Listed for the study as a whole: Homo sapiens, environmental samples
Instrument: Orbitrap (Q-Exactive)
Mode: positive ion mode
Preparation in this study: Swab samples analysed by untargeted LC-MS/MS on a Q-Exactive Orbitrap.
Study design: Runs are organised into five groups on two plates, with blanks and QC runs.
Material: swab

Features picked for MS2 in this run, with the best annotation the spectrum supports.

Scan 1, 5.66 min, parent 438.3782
85.1017:167[C6H13+] 89.0602:999 90.0635:52 99.1172:28 133.0860:705 134.0892:49 151.0965:61[C6H15O4+] 177.1120:129 183.2109:29 195.1226:49[C8H19O5+] 239.1487:495[C10H23O6+] 240.1521:68 421.3521:230[C23H49O6+ (NH3 lost)] 422.3554:80
Interpretation: Ion C23H52NO6+, likely [M+NH4]+ of C23H48O6; structure open. Likely class: Organooxygen compounds.
Candidates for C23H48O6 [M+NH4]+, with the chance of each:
- 2-[2-[2-[2-(2-tridecoxyethoxy)ethoxy]ethoxy]ethoxy]ethanol, CCCCCCCCCCCCCOCCOCCOCCOCCOCCO (30%)
- not listed (70%)

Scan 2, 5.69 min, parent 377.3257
83.0861:22 85.1017:179[C6H13+] 87.0444:22 89.0602:999 90.0635:50 97.1018:23 107.0706:73[C4H11O3+] 133.0860:437 134.0894:31 151.0965:88[C6H15O4+] 177.1122:79 195.1227:407[C8H19O5+] 196.1259:39 377.3270:51[C21H45O5+ precursor]
Interpretation: Ion C21H45O5+, likely [M+H]+ of C21H44O5; structure open.
Candidates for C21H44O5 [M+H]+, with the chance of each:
- 2-[2-[2-(2-tridecoxyethoxy)ethoxy]ethoxy]ethanol, CCCCCCCCCCCCCOCCOCCOCCOCCO (43%)
- 2-[2-[2-[2-(11-methyldodecoxy)ethoxy]ethoxy]ethoxy]ethanol, CC(C)CCCCCCCCCCOCCOCCOCCOCCO (5%)
- not listed (52%)

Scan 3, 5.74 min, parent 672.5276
81.0704:49[C6H9+] 83.0860:55[C6H11+] 85.1017:184[C6H13+] 87.0445:84[C4H7O2+] 89.0602:999[C4H9O2+] 90.0634:42 95.0859:55[C7H11+] 97.1015:66[C7H13+] 107.0858:40[C8H11+] 117.0912:76[C6H13O2+] 133.0859:588 134.0893:44 177.1120:199[C8H17O4+] 285.2784:49[C18H37O2+]
Interpretation: Ion C34H74NO11+, likely [M+NH4]+ of C34H70O11; structure open. Likely class: Organooxygen compounds.
Candidates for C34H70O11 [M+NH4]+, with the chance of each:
- CCCCCCCCCCCCCCOCCOCCOCCOCCOCCOCCOCCOCCOCCOCCO (50%)
- not listed (50%)

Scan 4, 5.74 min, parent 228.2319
81.0704:24[C6H9+] 83.0860:99[C6H11+] 84.0813:133[C5H10N+] 85.1018:9[C6H13+] 95.0859:29[C7H11+] 97.1015:59[C7H13+] 98.0978:20 109.1014:21[C8H13+] 111.1170:16[C8H15+] 147.0681:14 187.0977:10 188.1068:22 210.2212:39[C14H28N+ (H2O lost)] 228.2320:999[C14H30NO+ precursor]
Interpretation: Ion C14H30NO+, likely [M+H]+ of C14H29NO; structure open.
Candidates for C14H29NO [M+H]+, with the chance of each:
- N-tetradecylidenehydroxylamine, CCCCCCCCCCCCCC=NO (19%)
- not listed (81%)

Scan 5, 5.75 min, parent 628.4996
83.0861:46[C6H11+] 85.1017:171[C6H13+] 87.0445:68[C4H7O2+] 89.0602:999[C4H9O2+] 90.0634:41 97.1015:57[C7H13+] 117.0912:73[C6H13O2+] 133.0859:618 134.0892:42 177.1120:198[C8H17O4+] 221.1377:40[C10H21O5+] 285.2783:53[C18H37O2+] 415.2530:62[C18H39O10+] 611.4746:68[C32H67O10+ (NH3 lost)]
Interpretation: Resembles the [M+NH4]+ spectrum of Polidocanol (CCCCCCCCCCCCOCCOCCOCCOCCOCCOCCOCCOCCOCCO, m/z 600.4681); the precursor differs by +C2H4. That gives C32H66O10 ([M+NH4]+). Reads as C2H4 more (chain two carbons longer, or two methyls). The formula is firmer than the structure.

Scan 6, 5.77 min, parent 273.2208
95.0859:21[C7H11+] 97.0652:61[C6H9O+] 109.1014:20[C8H13+] 111.0807:40[C7H11O+] 135.0804:39 145.1011:25[C11H13+] 149.0959:25 163.1116:27[C11H15O+] 177.1638:17[C13H21+ (C6H8O lost)] 201.1635:104[C15H21+ (C4H8O lost)] 202.1669:17 255.2102:18[C19H27+ (H2O lost)] 258.1973:43[C18H26O+•] 273.2209:999[C19H29O+ precursor]
Interpretation: Ion C19H29O+, likely [M+H]+ of C19H28O; structure open.

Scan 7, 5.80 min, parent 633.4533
81.0704:316[C6H9+] 89.0602:261[C4H9O2+] 93.0703:205[C7H9+] 95.0859:414[C7H11+] 107.0858:255[C8H11+] 109.0650:202[C7H9O+] 109.1014:332[C8H13+] 119.0856:168[C9H11+] 121.1014:188 125.0962:265 133.1011:183 147.1165:162[C11H15+] 149.0957:181 633.4518:999[C32H66NaO10+ precursor]
Interpretation: Ion C32H66NaO10+, likely [M+Na]+ of C32H66O10; structure open. This ion alone may not settle the call.

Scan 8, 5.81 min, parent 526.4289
81.0704:128[C6H9+] 85.1017:213[C6H13+] 89.0602:999 93.0703:113[C7H9+] 95.0859:124[C7H11+] 99.0444:161[C5H7O2+] 133.0859:731 133.1027:113 175.1116:103[C12H15O+] 177.1122:224 193.1221:116[C12H17O2+] 211.1325:121[C12H19O3+] 327.2007:196[C14H31O8+] 509.4049:154[C27H57O8+ (NH3 lost)]
Interpretation: Ion C27H60NO8+, likely [M+NH4]+ of C27H56O8; structure open.
Candidates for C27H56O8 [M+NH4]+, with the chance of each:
- CCCCCCCCCCCCCOCCOCCOCCOCCOCCOCCOCCO (30%)
- CC(C)CCCCCCCCCCOCCOCCOCCOCCOCCOCCOCCO (16%)
- not listed (54%)

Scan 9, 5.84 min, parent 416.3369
81.0704:193[C6H9+] 83.0861:119[C6H11+] 85.1017:114[C6H13+] 95.0860:226[C7H11+] 97.0652:631[C6H9O+] 97.1016:86[C7H13+] 109.1015:149[C8H13+] 123.1171:78[C9H15+] 125.0598:999[C7H9O2+] 126.0632:86 143.0702:797[C7H11O3+] 239.2367:201[C16H31O+] 381.3001:79[C23H41O4+ (H2O + NH3 lost)] 399.3130:98
Interpretation: Ion formula C23H46NO5+; adduct and structure open.

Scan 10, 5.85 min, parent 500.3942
81.0704:825[C6H9+] 83.0861:357[C6H11+] 95.0859:534[C7H11+] 97.1015:508[C7H13+] 99.0443:440[C5H7O2+] 109.1015:385[C8H13+] 125.0962:589 189.1118:505[C9H17O4+] 191.1063:691[C12H15O2+] 209.1169:848[C12H17O3+] 227.1275:999[C12H19O4+] 245.1380:526[C12H21O5+] 313.2734:632[C19H37O3+] 483.3672:477[C28H51O6+ (NH3 lost)]
Interpretation: Tentative composition C28H54NO6+.

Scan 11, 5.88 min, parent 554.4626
81.0705:46[C6H9+] 83.0861:50[C6H11+] 85.1017:186[C6H13+] 87.0446:47[C4H7O2+] 89.0602:999 97.1016:67[C7H13+] 99.0444:45[C5H7O2+] 117.0912:49[C6H13O2+] 133.0859:619 177.1121:193 299.2945:45[C19H39O2+] 327.2010:115[C14H31O8+] 537.4359:107[C29H61O8+ (NH3 lost)] 538.4401:44
Interpretation: Ion C29H64NO8+, likely [M+NH4]+ of C29H60O8; structure open. Likely class: Organooxygen compounds.
Candidates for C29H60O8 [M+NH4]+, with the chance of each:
- CCCCCCCCCCCCCCCOCCOCCOCCOCCOCCOCCOCCO (48%)
- not listed (52%)

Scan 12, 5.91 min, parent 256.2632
81.0704:21[C6H9+] 83.0861:73[C6H11+] 84.0813:112[C5H10N+] 85.1017:20[C6H13+] 95.0859:25[C7H11+] 97.1015:52[C7H13+] 98.0979:15 109.1021:7[C8H13+] 111.0816:8 111.1171:15[C8H15+] 215.1075:9 216.1280:8 238.2525:33[C16H32N+ (H2O lost)] 256.2632:999[C16H34NO+ precursor]
Interpretation: Ion C16H34NO+, likely [M+H]+ of C16H33NO; structure open.

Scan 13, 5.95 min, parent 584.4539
81.0705:844[C6H9+] 89.0602:618 93.0703:425[C7H9+] 95.0496:385[C6H7O+] 95.0859:545[C7H11+] 107.0858:381[C8H11+] 109.1015:434[C8H13+] 111.0807:468[C7H11O+] 112.0873:387 121.1013:373 149.0960:512 153.0910:999 167.1089:379 183.1018:383[C10H15O3+]
Interpretation: Ion formula C33H62NO7+; adduct and structure open.

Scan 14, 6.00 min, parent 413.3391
81.0704:639[C6H9+] 85.1017:177[C6H13+] 93.0704:163[C7H9+] 95.0860:412[C7H11+] 107.0859:209[C8H11+] 109.1015:232[C8H13+] 119.0857:206[C9H11+] 121.1013:339 135.1168:780[C10H15+] 149.1325:235[C11H17+] 163.1479:367[C12H19+] 177.1636:288[C13H21+] 275.2730:999[C20H35+] 276.2762:254
Interpretation: Ion formula C28H45O2+; adduct and structure open.

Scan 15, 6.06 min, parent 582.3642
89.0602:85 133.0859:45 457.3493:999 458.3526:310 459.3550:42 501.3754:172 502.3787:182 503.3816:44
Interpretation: Unknown.

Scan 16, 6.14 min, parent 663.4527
89.0602:235 133.0859:193 327.0774:199[C18H16O4P+] 383.1401:395[C22H24O4P+] 384.1435:100 439.2028:623[C26H32O4P+] 440.2066:202 495.2653:999[C30H40O4P+] 496.2687:361 551.3276:455[C34H48O4P+] 552.3314:233 567.4461:115 607.3905:311[C38H56O4P+ (C4H8 lost)] 608.3942:175
Interpretation: Tentative: Tris(2,4-di-tert-butylphenyl)phosphate (C42H63O4P, [M+H]+), CC(C)(C)c1ccc(OP(=O)(Oc2ccc(C(C)(C)C)cc2C(C)(C)C)Oc2ccc(C(C)(C)C)cc2C(C)(C)C)c(C(C)(C)C)c1, or a close isomer.

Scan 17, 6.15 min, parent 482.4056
81.0705:102[C6H9+] 85.1017:235[C6H13+] 89.0602:999 93.0713:75 95.0860:99[C7H11+] 99.0455:75 111.0807:262[C7H11O+] 133.0859:661 163.1118:139[C11H15O+] 177.1119:215 181.1248:109 283.1746:307[C12H27O7+] 465.3784:218[C25H53O7+ (NH3 lost)] 466.3813:101
Interpretation: Ion C25H56NO7+, likely [M+NH4]+ of C25H52O7; structure open.
Candidates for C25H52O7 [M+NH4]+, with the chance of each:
- CCCCCCCCCCCCCOCCOCCOCCOCCOCCOCCO (30%)
- CC(C)CCCCCCCCCCOCCOCCOCCOCCOCCOCCO (12%)
- not listed (58%)

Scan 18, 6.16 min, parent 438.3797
81.0705:111[C6H9+] 83.0870:68 85.1017:278[C6H13+] 89.0602:999 95.0871:103 109.1016:110[C8H13+] 121.1029:62 133.0860:718 134.0912:60 177.1123:162 195.1259:72 239.1486:511[C10H23O6+] 421.3525:381[C23H49O6+ (NH3 lost)] 422.3555:138
Interpretation: Ion C23H52NO6+, likely [M+NH4]+ of C23H48O6; structure open. Likely class: Organooxygen compounds.
Candidates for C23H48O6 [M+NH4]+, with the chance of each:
- 2-[2-[2-[2-(2-tridecoxyethoxy)ethoxy]ethoxy]ethoxy]ethanol, CCCCCCCCCCCCCOCCOCCOCCOCCOCCO (30%)
- not listed (70%)

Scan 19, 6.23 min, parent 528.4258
81.0712:315 85.1017:180[C6H13+] 89.0602:835 95.0869:141 109.1013:168[C8H13+] 121.1029:157 133.0859:575 149.0962:241 167.1088:279 177.1119:198 191.1066:287[C12H15O2+] 209.1169:999[C12H17O3+] 493.3882:753[C30H53O5+ (H2O + NH3 lost)] 494.3929:286
Interpretation: Ion C30H58NO6+, likely [M+NH4]+ of C30H54O6; structure open.

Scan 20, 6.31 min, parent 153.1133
83.0608:61[C4H7N2+ (C3H6N2 lost)] 85.0765:128[C4H9N2+ (C3H4N2 lost)] 95.0607:190[C5H7N2+ (C2H6N2 lost)] 97.0764:73[C5H9N2+ (C2H4N2 lost)] 109.0763:107[C6H9N2+ (CH4N2 lost)] 110.0715:265[C5H8N3+ (C2H5N lost)] 111.0798:302 111.0918:460[C6H11N2+ (CH2N2 lost)] 112.0872:999[C5H10N3+ (C2H3N lost)] 113.0896:49 114.1028:64[C5H12N3+ (C2HN lost)] 136.0868:290[C7H10N3+ (NH3 lost)] 137.1070:52 153.1132:512[C7H13N4+ precursor]
Interpretation: Ion formula C7H13N4+; adduct and structure open.

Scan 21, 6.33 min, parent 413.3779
81.0705:270[C6H9+] 95.0859:353[C7H11+] 109.1015:260[C8H13+] 119.0856:276[C9H11+] 145.1011:250[C11H13+] 147.1167:285[C11H15+] 159.1167:701[C12H15+] 161.1325:365[C12H17+] 173.1321:313[C13H17+] 177.1272:248[C12H17O+] 199.1481:226[C15H19+] 395.3668:999[C29H47+ (H2O lost)] 396.3701:419 413.3770:779[C29H49O+ precursor]
Interpretation: Ion formula C29H49O+; adduct and structure open.

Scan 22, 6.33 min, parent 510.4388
83.0866:87 85.0774:125 85.1017:168[C6H13+] 89.0602:999 99.0445:232[C5H7O2+] 113.0610:92 133.0859:571 133.1026:90 175.1142:149 177.1144:150 193.1221:214[C12H17O2+] 211.1362:225 283.1794:143 493.4074:168
Interpretation: Ion C27H60NO7+, likely [M+NH4]+ of C27H56O7; structure open. Likely class: Organooxygen compounds.
Candidates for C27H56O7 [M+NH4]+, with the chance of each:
- CCCCCCCCCCCCCCCOCCOCCOCCOCCOCCOCCO (52%)
- not listed (48%)

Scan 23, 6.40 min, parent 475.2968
251.0464:821[C12H12O4P+] 252.0496:121 307.1089:732[C16H20O4P+] 308.1122:148 363.1714:999[C20H28O4P+] 364.1748:274 365.1783:24 419.2338:175[C24H36O4P+ (C4H8 lost)] 420.2369:58
Interpretation: Ion C28H44O4P+, likely [M+H]+ of C28H43O4P; structure open.
Candidates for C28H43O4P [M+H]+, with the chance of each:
- bis(2,4-ditert-butylphenyl) hydrogen phosphate, CC(C)(C)c1ccc(OP(=O)(O)Oc2ccc(C(C)(C)C)cc2C(C)(C)C)c(C(C)(C)C)c1 (30%)
- bis(2,6-ditert-butylphenyl) hydrogen phosphate, CC(C)(C)c1cccc(C(C)(C)C)c1OP(=O)(O)Oc1c(C(C)(C)C)cccc1C(C)(C)C (7%)
- CC(C)(C)CC(C)(C)c1ccc(OP(=O)(O)Oc2ccc(C(C)(C)CC(C)(C)C)cc2)cc1 (4%)
- bis(3,5-ditert-butylphenyl) hydrogen phosphate, CC(C)(C)c1cc(OP(=O)(O)Oc2cc(C(C)(C)C)cc(C(C)(C)C)c2)cc(C(C)(C)C)c1 (3%)
- not listed (56%)

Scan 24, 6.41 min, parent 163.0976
81.0453:354[C4H5N2+ (C4H6N2 lost)] 82.0530:290 83.0608:112[C4H7N2+ (C4H4N2 lost)] 95.0608:135[C5H7N2+ (C3H4N2 lost)] 97.0764:106[C5H9N2+ (C3H2N2 lost)] 105.0338:593 121.0635:71 121.0762:78[C7H9N2+ (CH2N2 lost)] 122.0714:999[C6H8N3+ (C2H3N lost)] 123.0791:353 124.0868:87[C6H10N3+ (C2HN lost)] 136.0868:357[C7H10N3+ (HCN lost)] 140.0817:128 163.0976:904[C8H11N4+ precursor]
Interpretation: Ion formula C8H11N4+; adduct and structure open.

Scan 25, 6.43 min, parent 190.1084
80.0500:135[C5H6N+] 107.0607:134[C6H7N2+ (C3H5N3 lost)] 108.0560:135[C5H6N3+ (C4H6N2 lost)] 109.0762:90[C6H9N2+ (C3H3N3 lost)] 110.0716:161[C5H8N3+ (C4H4N2 lost)] 122.0714:104[C6H8N3+ (C3H4N2 lost)] 124.0871:134[C6H10N3+ (C3H2N2 lost)] 148.0867:235[C8H10N3+ (CH2N2 lost)] 149.0820:999[C7H9N4+ (C2H3N lost)] 150.0886:84 151.0974:73[C7H11N4+ (C2HN lost)] 163.0975:85[C8H11N4+ (HCN lost)] 173.0821:96[C9H9N4+ (NH3 lost)] 190.1084:283[C9H12N5+ precursor]
Interpretation: Ion formula C9H12N5+; adduct and structure open.

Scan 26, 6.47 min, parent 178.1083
95.0608:254[C5H7N2+ (C3H5N3 lost)] 96.0560:70[C4H6N3+ (C4H6N2 lost)] 97.0765:73[C5H9N2+ (C3H3N3 lost)] 110.0716:180[C5H8N3+ (C3H4N2 lost)] 111.0918:74[C6H11N2+ (C2HN3 lost)] 112.0873:60[C5H10N3+ (C3H2N2 lost)] 120.0559:67[C6H6N3+ (C2H6N2 lost)] 122.0714:67[C6H8N3+ (C2H4N2 lost)] 136.0873:259[C7H10N3+ (CH2N2 lost)] 137.0821:999[C6H9N4+ (C2H3N lost)] 138.1025:113[C7H12N3+ (CN2 lost)] 161.0821:91[C8H9N4+ (NH3 lost)] 162.1023:74 178.1082:217[C8H12N5+ precursor]
Interpretation: Ion formula C8H12N5+; adduct and structure open.

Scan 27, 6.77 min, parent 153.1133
83.0609:54[C4H7N2+ (C3H6N2 lost)] 85.0765:114[C4H9N2+ (C3H4N2 lost)] 95.0608:189[C5H7N2+ (C2H6N2 lost)] 97.0764:82[C5H9N2+ (C2H4N2 lost)] 109.0762:106[C6H9N2+ (CH4N2 lost)] 110.0716:217[C5H8N3+ (C2H5N lost)] 111.0798:251 111.0918:421[C6H11N2+ (CH2N2 lost)] 112.0872:999[C5H10N3+ (C2H3N lost)] 113.0894:49 114.1028:49[C5H12N3+ (C2HN lost)] 136.0868:293[C7H10N3+ (NH3 lost)] 137.1070:56 153.1132:453[C7H13N4+ precursor]
Interpretation: Ion formula C7H13N4+; adduct and structure open.

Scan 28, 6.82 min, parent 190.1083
80.0500:147[C5H6N+] 107.0607:156[C6H7N2+ (C3H5N3 lost)] 108.0560:137[C5H6N3+ (C4H6N2 lost)] 109.0763:82[C6H9N2+ (C3H3N3 lost)] 110.0715:149[C5H8N3+ (C4H4N2 lost)] 111.0794:79 122.0714:89[C6H8N3+ (C3H4N2 lost)] 124.0870:131[C6H10N3+ (C3H2N2 lost)] 148.0866:240[C8H10N3+ (CH2N2 lost)] 149.0820:999[C7H9N4+ (C2H3N lost)] 150.0882:93 151.0974:80[C7H11N4+ (C2HN lost)] 173.0820:103[C9H9N4+ (NH3 lost)] 190.1084:272[C9H12N5+ precursor]
Interpretation: Ion formula C9H12N5+; adduct and structure open.

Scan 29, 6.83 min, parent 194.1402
85.0765:529[C4H9N2+] 89.0602:330 97.0764:417[C5H9N2+ (C4H7N3 lost)] 109.0763:383[C6H9N2+ (C3H7N3 lost)] 110.0716:657[C5H8N3+ (C4H8N2 lost)] 111.0919:810[C6H11N2+ (C3H5N3 lost)] 112.0872:996[C5H10N3+ (C4H6N2 lost)] 136.0868:999[C7H10N3+ (C2H6N2 lost)] 138.1023:374[C7H12N3+ (C2H4N2 lost)] 149.0821:503[C7H9N4+ (C2H7N lost)] 152.1201:330 153.1132:656[C7H13N4+ (C2H3N lost)] 177.1132:762 194.1401:904[C9H16N5+ precursor]
Interpretation: Ion formula C9H16N5+; adduct and structure open.

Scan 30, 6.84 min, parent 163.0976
81.0452:363[C4H5N2+ (C4H6N2 lost)] 82.0530:309 83.0608:130[C4H7N2+ (C4H4N2 lost)] 95.0608:137[C5H7N2+ (C3H4N2 lost)] 97.0764:121[C5H9N2+ (C3H2N2 lost)] 105.0338:405 121.0636:87 121.0762:84[C7H9N2+ (CH2N2 lost)] 122.0714:999[C6H8N3+ (C2H3N lost)] 123.0791:336 124.0869:102[C6H10N3+ (C2HN lost)] 136.0868:392[C7H10N3+ (HCN lost)] 140.0817:121 163.0976:966[C8H11N4+ precursor]
Interpretation: Ion formula C8H11N4+; adduct and structure open.

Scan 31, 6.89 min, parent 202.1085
79.0297:43[C4H3N2+] 93.0451:58[C5H5N2+] 95.0608:34 120.0558:166[C6H6N3+ (C4H6N2 lost)] 121.0641:42 122.0715:39 134.0711:56[C7H8N3+ (C3H4N2 lost)] 136.0867:39 161.0820:999[C8H9N4+ (C2H3N lost)] 162.0870:85 163.0975:46[C8H11N4+ (C2HN lost)] 175.0978:35 179.0927:113 202.1086:286[C10H12N5+ precursor]
Interpretation: Ion formula C10H12N5+; adduct and structure open.

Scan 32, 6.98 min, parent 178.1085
95.0608:261[C5H7N2+ (C3H5N3 lost)] 96.0560:74[C4H6N3+ (C4H6N2 lost)] 97.0765:70[C5H9N2+ (C3H3N3 lost)] 110.0716:207[C5H8N3+ (C3H4N2 lost)] 111.0919:65[C6H11N2+ (C2HN3 lost)] 112.0873:82[C5H10N3+ (C3H2N2 lost)] 120.0558:65[C6H6N3+ (C2H6N2 lost)] 122.0713:69[C6H8N3+ (C2H4N2 lost)] 136.0872:296[C7H10N3+ (CH2N2 lost)] 137.0821:999[C6H9N4+ (C2H3N lost)] 138.1023:121[C7H12N3+ (CN2 lost)] 161.0820:106[C8H9N4+ (NH3 lost)] 162.1023:71 178.1084:204[C8H12N5+ precursor]
Interpretation: Ion formula C8H12N5+; adduct and structure open.

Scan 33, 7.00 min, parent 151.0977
83.0609:115[C4H7N2+ (C3H4N2 lost)] 95.0608:122[C5H7N2+ (C2H4N2 lost)] 97.0764:88[C5H9N2+ (C2H2N2 lost)] 109.0764:214[C6H9N2+ (CH2N2 lost)] 110.0716:714[C5H8N3+ (C2H3N lost)] 111.0795:999 111.0913:234[C6H11N2+ (CN2 lost)] 112.0875:355[C5H10N3+ (C2HN lost)] 122.0714:96[C6H8N3+ (CH3N lost)] 124.0870:187[C6H10N3+ (HCN lost)] 134.0713:132[C7H8N3+ (NH3 lost)] 135.0914:81 136.0868:124 151.0976:949[C7H11N4+ precursor]
Interpretation: Ion formula C7H11N4+; adduct and structure open.
